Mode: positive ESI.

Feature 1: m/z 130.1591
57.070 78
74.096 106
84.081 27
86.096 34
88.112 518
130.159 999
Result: Ion formula C8H20N+; adduct and structure open. Likely class: Organonitrogen compounds. May be an in-source fragment. Confidence 1.00. tR 5.6 min.
Peak formulas, by exact mass: 57.070: C4H9+ loss of C4H11N; 74.096: C4H12N+ loss of C4H8; 86.096: C5H12N+ loss of C3H8; 88.112: C5H14N+ loss of C3H6; 130.159: precursor

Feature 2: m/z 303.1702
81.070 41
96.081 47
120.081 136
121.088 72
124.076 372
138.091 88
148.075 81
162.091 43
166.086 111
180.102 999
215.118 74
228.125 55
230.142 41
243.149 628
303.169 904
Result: Ion formula C17H23N2O3+; adduct and structure open. May be an in-source fragment. Confidence 0.96. tR 5.6 min.
Peak formulas, by exact mass: 81.070: C6H9+; 96.081: C6H10N+; 120.081: C8H10N+; 124.076: C7H10NO+; 138.091: C8H12NO+; 148.075: C9H10NO+; 162.091: C10H12NO+; 166.086: C9H12NO2+; 180.102: C10H14NO2+; 215.118: C13H15N2O+ loss of C4H8O2; 243.149: C15H19N2O+ loss of C2H4O2; 303.169: precursor

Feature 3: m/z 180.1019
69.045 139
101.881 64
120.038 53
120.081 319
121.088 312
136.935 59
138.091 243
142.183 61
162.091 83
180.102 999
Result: Ion formula C10H14NO2+; adduct and structure open. May be an in-source fragment. Confidence 1.00. tR 5.6 min.
Peak formulas, by exact mass: 120.081: C8H10N+ loss of C2H4O2; 121.088: C8H11N+•; 138.091: C8H12NO+ loss of C2H2O; 162.091: C10H12NO+ loss of H2O; 180.102: precursor

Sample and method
Species: Mus musculus
MS platform: Q Exactive
Run details: method: Q Exactive; material: feces; strain: C57BL/6J
Data set: Hyperglycemic Gut Antibiotic Resilience
Tags: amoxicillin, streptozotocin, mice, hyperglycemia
